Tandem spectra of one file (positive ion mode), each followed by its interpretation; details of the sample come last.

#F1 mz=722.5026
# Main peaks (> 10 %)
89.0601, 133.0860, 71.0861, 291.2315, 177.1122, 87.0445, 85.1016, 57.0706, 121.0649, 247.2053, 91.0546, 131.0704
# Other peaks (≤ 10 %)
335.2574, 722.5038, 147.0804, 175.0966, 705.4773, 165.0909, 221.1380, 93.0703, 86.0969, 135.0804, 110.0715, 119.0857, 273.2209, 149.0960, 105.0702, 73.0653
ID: Ion formula C37H72NO12+; adduct and structure open. Likely class: Phenol ethers. Confidence 0.98. Eluted at 3.0 min.
Peak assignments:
- 722.5038 C37H72NO12+ precursor
- 705.4773 C37H69O12+
- 291.2315 C19H31O2+
- 273.2209 C19H29O+
- 247.2053 C17H27O+
- 221.1380 C10H21O5+
- 177.1122 C8H17O4+
- 175.0966 C8H15O4+
- 165.0909 C10H13O2+
- 149.0960 C10H13O+
- 147.0804 C10H11O+
- 135.0804 C9H11O+
- 133.0860 C6H13O3+
- 131.0704 C6H11O3+
- 121.0649 C8H9O+
- 119.0857 C9H11+
- 105.0702 C8H9+
- 93.0703 C7H9+
- 91.0546 C7H7+
- 89.0601 C4H9O2+
- 87.0445 C4H7O2+
- 85.1016 C6H13+
- 71.0861 C5H11+
- 57.0706 C4H9+

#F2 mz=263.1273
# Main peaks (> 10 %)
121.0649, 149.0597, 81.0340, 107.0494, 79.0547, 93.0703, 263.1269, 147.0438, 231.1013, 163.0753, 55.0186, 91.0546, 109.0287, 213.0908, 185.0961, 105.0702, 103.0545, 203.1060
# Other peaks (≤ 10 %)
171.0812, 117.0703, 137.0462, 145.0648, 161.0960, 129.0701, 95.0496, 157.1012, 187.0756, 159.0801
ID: Ion formula C15H19O4+; adduct and structure open. Confidence 0.97. Eluted at 2.4 min.
Peak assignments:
- 263.1269 C15H19O4+ precursor
- 231.1013 C14H15O3+
- 213.0908 C14H13O2+
- 187.0756 C12H11O2+
- 185.0961 C13H13O+
- 171.0812 C12H11O+
- 163.0753 C10H11O2+
- 161.0960 C11H13O+
- 159.0801 C11H11O+
- 157.1012 C12H13+
- 149.0597 C9H9O2+
- 147.0438 C9H7O2+
- 145.0648 C10H9O+
- 129.0701 C10H9+
- 121.0649 C8H9O+
- 117.0703 C9H9+
- 109.0287 C6H5O2+
- 107.0494 C7H7O+
- 105.0702 C8H9+
- 103.0545 C8H7+
- 95.0496 C6H7O+
- 93.0703 C7H9+
- 91.0546 C7H7+
- 81.0340 C5H5O+
- 79.0547 C6H7+
- 55.0186 C3H3O+

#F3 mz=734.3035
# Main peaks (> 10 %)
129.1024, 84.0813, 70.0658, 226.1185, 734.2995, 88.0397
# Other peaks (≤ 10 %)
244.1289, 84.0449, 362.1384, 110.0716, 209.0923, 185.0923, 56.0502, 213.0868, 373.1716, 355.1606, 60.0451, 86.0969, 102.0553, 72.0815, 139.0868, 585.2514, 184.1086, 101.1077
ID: Ion formula C29H48N7O13S+; adduct and structure open. Likely class: Polypeptides. Confidence 0.95. Eluted at 2.1 min.
Peak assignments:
- 734.2995 C29H48N7O13S+ precursor
- 226.1185 C10H16N3O3+
- 213.0868 C9H13N2O4+
- 209.0923 C10H13N2O3+
- 185.0923 C8H13N2O3+
- 129.1024 C6H13N2O+
- 110.0716 C5H8N3+
- 88.0397 C3H6NO2+
- 84.0813 C5H10N+
- 84.0449 C4H6NO+
- 70.0658 C4H8N+
- 60.0451 C2H6NO+
- 56.0502 C3H6N+

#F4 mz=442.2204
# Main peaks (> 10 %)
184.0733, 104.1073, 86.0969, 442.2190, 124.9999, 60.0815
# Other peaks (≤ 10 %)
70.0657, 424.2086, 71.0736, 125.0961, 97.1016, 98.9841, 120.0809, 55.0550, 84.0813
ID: C18H37NO9P+; most likely C18H36NO9P as [M+H]+. No structure assigned. Likely class: Glycerophospholipids. Confidence 0.90. Eluted at 2.4 min.
Peak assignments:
- 442.2190 C18H37NO9P+ precursor
- 184.0733 C5H15NO4P+
- 125.0961 C8H13O+
- 124.9999 C2H6O4P+
- 104.1073 C5H14NO+
- 97.1016 C7H13+
- 86.0969 C5H12N+
- 70.0657 C4H8N+
- 60.0815 C3H10N+

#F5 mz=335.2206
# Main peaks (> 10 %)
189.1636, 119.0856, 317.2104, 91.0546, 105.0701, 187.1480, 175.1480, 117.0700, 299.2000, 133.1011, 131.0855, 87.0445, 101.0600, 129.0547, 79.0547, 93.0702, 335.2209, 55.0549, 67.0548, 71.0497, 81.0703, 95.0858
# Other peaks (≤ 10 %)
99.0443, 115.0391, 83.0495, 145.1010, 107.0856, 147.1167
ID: Ion formula C20H31O4+; adduct and structure open. Confidence 1.00. Eluted at 2.5 min.
Peak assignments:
- 335.2209 C20H31O4+ precursor
- 299.2000 C20H27O2+
- 189.1636 C14H21+
- 187.1480 C14H19+
- 175.1480 C13H19+
- 147.1167 C11H15+
- 145.1010 C11H13+
- 133.1011 C10H13+
- 131.0855 C10H11+
- 129.0547 C6H9O3+
- 119.0856 C9H11+
- 117.0700 C9H9+
- 115.0391 C5H7O3+
- 107.0856 C8H11+
- 105.0701 C8H9+
- 101.0600 C5H9O2+
- 99.0443 C5H7O2+
- 95.0858 C7H11+
- 93.0702 C7H9+
- 91.0546 C7H7+
- 87.0445 C4H7O2+
- 83.0495 C5H7O+
- 81.0703 C6H9+
- 79.0547 C6H7+
- 71.0497 C4H7O+
- 67.0548 C5H7+
- 55.0549 C4H7+

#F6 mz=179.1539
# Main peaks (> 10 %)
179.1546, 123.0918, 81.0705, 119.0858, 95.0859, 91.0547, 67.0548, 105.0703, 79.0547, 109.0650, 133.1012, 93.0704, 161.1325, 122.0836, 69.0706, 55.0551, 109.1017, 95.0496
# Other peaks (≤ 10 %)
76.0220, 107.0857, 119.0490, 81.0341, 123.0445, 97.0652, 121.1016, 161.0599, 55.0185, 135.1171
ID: C11H19N2+; most likely C11H18N2 as [M+H]+. No structure assigned. Confidence 0.91. Eluted at 2.8 min.
Peak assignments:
- 179.1546 C11H19N2+ precursor
- 135.1171 C10H15+
- 133.1012 C10H13+
- 123.0918 C7H11N2+
- 122.0836 C7H10N2+•
- 121.1016 C9H13+
- 119.0858 C9H11+
- 109.1017 C8H13+
- 107.0857 C8H11+
- 105.0703 C8H9+
- 95.0859 C7H11+
- 93.0704 C7H9+
- 91.0547 C7H7+
- 81.0705 C6H9+
- 79.0547 C6H7+
- 69.0706 C5H9+
- 67.0548 C5H7+
- 55.0551 C4H7+

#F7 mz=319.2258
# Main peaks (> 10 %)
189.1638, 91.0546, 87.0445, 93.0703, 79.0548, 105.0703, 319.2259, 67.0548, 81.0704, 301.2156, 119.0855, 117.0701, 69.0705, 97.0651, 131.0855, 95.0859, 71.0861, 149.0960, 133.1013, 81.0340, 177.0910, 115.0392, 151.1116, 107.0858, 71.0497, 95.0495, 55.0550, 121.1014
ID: Formula only (level 4): ion C20H31O3+; adduct uncertain. Eluted at 3.1 min.
Peak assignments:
- 319.2259 C20H31O3+ precursor
- 189.1638 C14H21+
- 177.0910 C11H13O2+
- 151.1116 C10H15O+
- 149.0960 C10H13O+
- 133.1013 C10H13+
- 131.0855 C10H11+
- 121.1014 C9H13+
- 119.0855 C9H11+
- 117.0701 C9H9+
- 115.0392 C5H7O3+
- 107.0858 C8H11+
- 105.0703 C8H9+
- 97.0651 C6H9O+
- 95.0859 C7H11+
- 95.0495 C6H7O+
- 93.0703 C7H9+
- 91.0546 C7H7+
- 87.0445 C4H7O2+
- 81.0704 C6H9+
- 81.0340 C5H5O+
- 79.0548 C6H7+
- 71.0861 C5H11+
- 71.0497 C4H7O+
- 69.0705 C5H9+
- 67.0548 C5H7+
- 55.0550 C4H7+

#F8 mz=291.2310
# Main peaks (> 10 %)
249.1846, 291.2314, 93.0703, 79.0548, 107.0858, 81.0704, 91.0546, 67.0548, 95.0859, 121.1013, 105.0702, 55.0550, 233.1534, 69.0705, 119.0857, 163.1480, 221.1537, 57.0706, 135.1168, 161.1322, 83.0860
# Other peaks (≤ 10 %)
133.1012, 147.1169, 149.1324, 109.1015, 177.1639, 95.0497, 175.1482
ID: Ion formula C19H31O2+; adduct and structure open. Confidence 0.99. Eluted at 3.0 min.
Peak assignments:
- 291.2314 C19H31O2+ precursor
- 249.1846 C16H25O2+
- 233.1534 C15H21O2+
- 221.1537 C14H21O2+
- 177.1639 C13H21+
- 175.1482 C13H19+
- 163.1480 C12H19+
- 161.1322 C12H17+
- 149.1324 C11H17+
- 147.1169 C11H15+
- 135.1168 C10H15+
- 133.1012 C10H13+
- 121.1013 C9H13+
- 119.0857 C9H11+
- 109.1015 C8H13+
- 107.0858 C8H11+
- 105.0702 C8H9+
- 95.0859 C7H11+
- 95.0497 C6H7O+
- 93.0703 C7H9+
- 91.0546 C7H7+
- 83.0860 C6H11+
- 81.0704 C6H9+
- 79.0548 C6H7+
- 69.0705 C5H9+
- 67.0548 C5H7+
- 57.0706 C4H9+
- 55.0550 C4H7+

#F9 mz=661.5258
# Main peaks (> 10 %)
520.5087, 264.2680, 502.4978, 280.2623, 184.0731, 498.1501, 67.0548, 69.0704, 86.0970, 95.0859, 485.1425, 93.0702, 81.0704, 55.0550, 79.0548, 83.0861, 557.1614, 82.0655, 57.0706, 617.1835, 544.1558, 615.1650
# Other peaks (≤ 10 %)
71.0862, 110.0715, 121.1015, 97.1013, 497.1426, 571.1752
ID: Ion formula C36H74N2O6P+; adduct and structure open. Confidence 0.99. Eluted at 3.5 min.
Peak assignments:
- 520.5087 C34H66NO2+
- 502.4978 C34H64NO+
- 184.0731 C5H15NO4P+
- 121.1015 C9H13+
- 97.1013 C7H13+
- 95.0859 C7H11+
- 93.0702 C7H9+
- 86.0970 C5H12N+
- 83.0861 C6H11+
- 82.0655 C5H8N+
- 81.0704 C6H9+
- 79.0548 C6H7+
- 71.0862 C5H11+
- 69.0704 C5H9+
- 67.0548 C5H7+
- 57.0706 C4H9+
- 55.0550 C4H7+

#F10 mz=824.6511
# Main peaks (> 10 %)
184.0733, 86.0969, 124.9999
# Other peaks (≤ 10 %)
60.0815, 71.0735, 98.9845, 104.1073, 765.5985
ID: Lipid: PC O-40:4 (C48H90NO7P, [M+H]+). Eluted at 3.8 min.
Peak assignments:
- 184.0733 C5H15NO4P+
- 124.9999 C2H6O4P+
- 86.0969 C5H12N+
- 60.0815 C3H10N+

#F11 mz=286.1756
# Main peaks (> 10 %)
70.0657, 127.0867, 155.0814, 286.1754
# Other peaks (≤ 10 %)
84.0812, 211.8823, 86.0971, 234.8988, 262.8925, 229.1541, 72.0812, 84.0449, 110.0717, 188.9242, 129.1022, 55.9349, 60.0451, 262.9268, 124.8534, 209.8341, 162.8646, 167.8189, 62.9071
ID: C13H24N3O4+; most likely C13H23N3O4 as [M+H]+. No structure assigned. Confidence 0.98. Eluted at 1.9 min.
Chance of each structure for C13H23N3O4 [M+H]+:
- Gly-Pro-Ile, CCC(C)C(NC(=O)C1CCCN1C(=O)CN)C(=O)O 0.16
- Gly-Pro-Leu, CC(C)CC(NC(=O)C1CCCN1C(=O)CN)C(=O)O 0.10
- other 0.74
Peak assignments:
- 286.1754 C13H24N3O4+ precursor
- 155.0814 C7H11N2O2+
- 127.0867 C6H11N2O+
- 86.0971 C5H12N+
- 84.0812 C5H10N+
- 84.0449 C4H6NO+
- 72.0812 C4H10N+
- 70.0657 C4H8N+

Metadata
Species: Golden Syrian hamster
Mass spectrometer: Q Exactive Plus
Method: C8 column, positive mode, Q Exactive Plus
Health: uninfected
Material: spleen
Treatment: antibiotics
Study: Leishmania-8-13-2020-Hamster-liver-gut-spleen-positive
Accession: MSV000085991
